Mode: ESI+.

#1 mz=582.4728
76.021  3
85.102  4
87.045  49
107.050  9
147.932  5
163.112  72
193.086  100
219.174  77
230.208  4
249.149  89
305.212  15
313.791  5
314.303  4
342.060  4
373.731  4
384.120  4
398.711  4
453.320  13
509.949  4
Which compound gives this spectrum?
C34H64NO6+; most likely C34H60O6 as [M+NH4]+. No structure assigned. Retention time: 12.1 min.
Fragment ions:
305.212: C19H29O3+
249.149: C15H21O3+
219.174: C15H23O+
193.086: C11H13O3+
163.112: C11H15O+
107.050: C7H7O+
87.045: C4H7O2+
85.102: C6H13+
Ranked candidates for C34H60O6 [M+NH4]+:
CCCCCCCCCCCOCCOCCOCCOC(=O)CCc1cc(C(C)(C)C)c(O)c(C(C)(C)C)c1 (in silico), p=0.15
none of these, p=0.85

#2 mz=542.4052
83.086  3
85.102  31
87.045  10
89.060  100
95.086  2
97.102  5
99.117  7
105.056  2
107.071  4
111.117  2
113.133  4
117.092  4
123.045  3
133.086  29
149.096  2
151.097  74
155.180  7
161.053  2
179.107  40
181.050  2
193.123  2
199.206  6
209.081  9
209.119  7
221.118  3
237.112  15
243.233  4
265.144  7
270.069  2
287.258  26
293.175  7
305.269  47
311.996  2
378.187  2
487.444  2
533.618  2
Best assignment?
C30H56NO7+; most likely C30H52O7 as [M+NH4]+. No structure assigned. Retention time: 11.4 min.
Fragment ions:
293.175: C17H25O4+
287.258: C17H35O3+
265.144: C15H21O4+
243.233: C15H31O2+
237.112: C13H17O4+
209.119: C12H17O3+
209.081: C11H13O4+
199.206: C13H27O+
179.107: C11H15O2+
155.180: C11H23+
151.097: C6H15O4+
99.117: C7H15+
97.102: C7H13+
87.045: C4H7O2+
85.102: C6H13+

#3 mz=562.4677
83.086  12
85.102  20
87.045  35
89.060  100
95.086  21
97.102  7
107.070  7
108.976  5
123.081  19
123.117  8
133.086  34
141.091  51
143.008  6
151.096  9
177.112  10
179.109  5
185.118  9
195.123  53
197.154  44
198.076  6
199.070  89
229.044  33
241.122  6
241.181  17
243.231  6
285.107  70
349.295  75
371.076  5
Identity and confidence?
Ion formula C31H64NO7+; adduct and structure open. Retention time: 11.7 min.
Fragment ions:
349.295: C19H41O5+
241.181: C14H25O3+
197.154: C12H21O2+
195.123: C8H19O5+
185.118: C10H17O3+
151.096: C6H15O4+
141.091: C8H13O2+
123.117: C9H15+
123.081: C8H11O+
107.070: C4H11O3+
97.102: C7H13+
95.086: C7H11+
87.045: C4H7O2+
85.102: C6H13+
83.086: C6H11+

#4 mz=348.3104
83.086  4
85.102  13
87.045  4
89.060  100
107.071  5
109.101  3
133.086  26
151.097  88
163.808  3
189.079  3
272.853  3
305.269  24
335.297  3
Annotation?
Tentative composition C19H42NO4+. Retention time: 10.7 min.
Fragment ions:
305.269: C17H37O4+ (loss of C2H5N)
151.097: C6H15O4+ (loss of C13H27N)
107.071: C4H11O3+
85.102: C6H13+

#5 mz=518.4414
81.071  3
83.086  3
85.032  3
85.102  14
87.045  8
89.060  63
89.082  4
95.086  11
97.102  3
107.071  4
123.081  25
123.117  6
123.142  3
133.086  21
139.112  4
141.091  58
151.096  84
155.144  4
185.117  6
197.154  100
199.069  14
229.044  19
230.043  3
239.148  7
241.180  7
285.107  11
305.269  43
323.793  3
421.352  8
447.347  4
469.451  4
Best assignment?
C29H60NO6+; most likely C29H56O6 as [M+NH4]+. No structure assigned. Retention time: 11.8 min.
Fragment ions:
305.269: C17H37O4+
241.180: C14H25O3+
197.154: C12H21O2+
185.117: C10H17O3+
151.096: C6H15O4+
141.091: C8H13O2+
123.117: C9H15+
123.081: C8H11O+
95.086: C7H11+
87.045: C4H7O2+
85.102: C6H13+

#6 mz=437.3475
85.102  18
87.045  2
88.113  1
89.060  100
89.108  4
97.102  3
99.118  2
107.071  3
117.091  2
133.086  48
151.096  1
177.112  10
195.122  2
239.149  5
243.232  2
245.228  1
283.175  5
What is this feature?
Ion formula C23H49O7+; adduct and structure open. Class: Organooxygen compounds. Retention time: 10.6 min.
Fragment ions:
283.175: C12H27O7+ (loss of C11H22)
239.149: C10H23O6+ (loss of C13H26O)
177.112: C8H17O4+
133.086: C6H13O3+
89.060: C4H9O2+
85.102: C6H13+

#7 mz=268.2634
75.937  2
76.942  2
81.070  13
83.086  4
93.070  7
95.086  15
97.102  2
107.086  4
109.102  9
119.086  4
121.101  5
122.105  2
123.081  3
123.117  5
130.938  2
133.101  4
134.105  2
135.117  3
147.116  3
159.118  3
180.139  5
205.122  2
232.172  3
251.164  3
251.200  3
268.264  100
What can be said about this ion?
Ion formula C17H34NO+; adduct and structure open. Retention time: 9.7 min.
Fragment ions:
268.264: precursor
135.117: C10H15+ (loss of C7H19NO)
133.101: C10H13+ (loss of C7H21NO)
123.117: C9H15+ (loss of C8H19NO)
123.081: C8H11O+ (loss of C9H23N)
121.101: C9H13+ (loss of C8H21NO)
119.086: C9H11+ (loss of C8H23NO)
109.102: C8H13+ (loss of C9H21NO)
107.086: C8H11+ (loss of C9H23NO)
97.102: C7H13+ (loss of C10H21NO)
95.086: C7H11+ (loss of C10H23NO)
93.070: C7H9+ (loss of C10H25NO)
83.086: C6H11+ (loss of C11H23NO)
81.070: C6H9+ (loss of C11H25NO)

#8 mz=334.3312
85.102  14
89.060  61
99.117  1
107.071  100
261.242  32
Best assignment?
Ion formula C19H44NO3+; adduct and structure open. Retention time: 11.6 min.
Fragment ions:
107.071: C4H11O3+
85.102: C6H13+

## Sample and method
Source given for the study: environmental samples
Acquired on: Q Exactive
Preparation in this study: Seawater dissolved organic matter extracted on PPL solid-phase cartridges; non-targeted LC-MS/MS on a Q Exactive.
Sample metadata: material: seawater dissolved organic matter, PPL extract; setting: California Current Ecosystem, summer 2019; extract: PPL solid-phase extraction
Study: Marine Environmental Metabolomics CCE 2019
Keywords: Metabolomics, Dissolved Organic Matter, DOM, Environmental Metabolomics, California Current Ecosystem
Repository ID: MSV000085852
